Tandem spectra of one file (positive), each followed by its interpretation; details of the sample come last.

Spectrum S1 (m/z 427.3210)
{81.0705, 75},{95.0861, 110} (C7H11+),{97.0652, 52} (C6H9O+),{107.0857, 54} (C8H11+),{109.1015, 82} (C8H13+),{121.1014, 66},{135.1170, 175},{149.1325, 65} (C11H17+),{161.0961, 70} (C11H13O+),{173.0959, 70} (C12H13O+),{291.2320, 213} (C19H31O2+),{381.3157, 157},{409.3089, 110},{427.3203, 1000} (C28H43O3+ (precursor))
Which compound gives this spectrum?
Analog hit: a known compound | CC(C)CCCC(C)C1CCC2C3=CC=C4CC(=O)CCC4(C)C3CCC21C | [M+H]+ | delta +43.9898 | +CO2. Formula C28H42O3, [M+H]+. The scaffold is a hypothesis. RT 428 s.

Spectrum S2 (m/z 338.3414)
{81.0705, 308} (C6H9+),{83.0862, 448} (C6H11+),{95.0860, 357} (C7H11+),{97.1016, 482} (C7H13+),{100.0760, 167} (C5H10NO+),{109.1016, 240} (C8H13+),{111.1172, 245} (C8H15+),{114.0918, 176} (C6H12NO+),{121.1016, 216},{135.1170, 289},{149.1325, 240} (C11H17+),{303.3045, 369} (C22H39+),{321.3153, 375} (C22H41O+),{338.3415, 1000} (C22H44NO+ (precursor))
Annotation?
C22H44NO+; most likely C22H43NO as [M+H]+. No structure assigned. RT 495 s.

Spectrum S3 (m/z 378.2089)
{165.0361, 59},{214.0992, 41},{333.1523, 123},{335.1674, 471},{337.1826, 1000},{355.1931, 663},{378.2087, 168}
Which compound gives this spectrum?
Unassigned. RT 468 s.

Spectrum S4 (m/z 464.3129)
{81.0704, 101} (C6H9+),{83.0864, 61} (C6H11+),{84.0814, 98} (C5H10N+),{93.0703, 58} (C7H9+),{95.0860, 125} (C7H11+),{98.9846, 58} (H4O4P+),{149.0961, 50},{155.0105, 63} (C3H8O5P+),{173.0207, 46} (C3H10O6P+),{292.2999, 1000} (C20H38N+),{310.3105, 748} (C20H40NO+),{390.2780, 84} (C20H41NO4P+),{446.3016, 352},{464.3130, 474} (C23H47NO6P+ (precursor))
What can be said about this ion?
LPE O-18:2, C23H46NO6P, [M+H]+ (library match). RT 372 s.

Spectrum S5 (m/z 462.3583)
{81.0706, 36} (C6H9+),{93.0704, 20} (C7H9+),{95.0861, 26} (C7H11+),{149.0961, 33} (C10H13O+),{150.0999, 25},{152.0709, 36} (C8H10NO2+),{178.0872, 18} (C10H12NO2+),{189.1277, 34} (C13H17O+),{190.1315, 21},{398.3431, 29} (C27H44NO+),{408.3263, 17} (C28H42NO+),{426.3376, 271} (C28H44NO2+),{444.3493, 256} (C28H46NO3+),{462.3586, 1000} (C28H48NO4+ (precursor))
Identity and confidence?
Composition C28H48NO4+; not identified further. RT 367 s.

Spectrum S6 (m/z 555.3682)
{81.0706, 91} (C6H9+),{93.0706, 52} (C7H9+),{95.0860, 109} (C7H11+),{107.0859, 51} (C8H11+),{109.1016, 107} (C8H13+),{121.1015, 43},{123.1171, 47} (C9H15+),{135.1171, 45},{149.1329, 51} (C11H17+),{151.0754, 45} (C9H11O2+),{169.0856, 43} (C9H13O3+),{181.0858, 52} (C10H13O3+),{197.0811, 1000} (C10H13O4+),{237.1121, 86} (C13H17O4+)
Annotation?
Composition C34H51O6+; not identified further. RT 482 s.

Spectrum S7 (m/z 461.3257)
{81.0705, 419} (C6H9+),{93.0705, 271} (C7H9+),{95.0860, 450} (C7H11+),{109.1018, 370} (C8H13+),{119.0858, 229} (C9H11+),{147.1168, 264},{149.0963, 258} (C10H13O+),{161.1326, 297} (C12H17+),{165.0911, 1000} (C10H13O2+),{205.1224, 255} (C13H17O2+),{331.2633, 295} (C22H35O2+),{425.3464, 313},{443.3141, 344},{461.3313, 482} (C28H45O5+ (precursor))
What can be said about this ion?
Tentative composition C28H45O5+. RT 397 s.

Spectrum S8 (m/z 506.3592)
{81.0707, 22},{83.0857, 16},{86.0970, 412} (C5H12N+),{93.0704, 16},{95.0863, 23},{104.1074, 1000} (C5H14NO+),{121.1017, 16},{125.0000, 309} (C2H6O4P+),{181.0260, 188} (C5H10O5P+),{184.0733, 313} (C5H15NO4P+),{194.1184, 26},{240.0991, 126},{470.4947, 15},{506.3617, 845} (C26H53NO6P+ (precursor))
Identity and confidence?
C26H53NO6P+; most likely C26H52NO6P as [M+H]+. No structure assigned. RT 373 s.

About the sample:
Source: Mus musculus
MS platform: Q Exactive
Sample metadata: extract: methanol-water (4:1); time: day 61; health: healthy; treatment: iron-supplemented diet (0.6% Fe); material: feces; method: C18 reverse phase, ESI positive, Q Exactive, microflow
Study: 09182020 Mouse diet study microflow
Repository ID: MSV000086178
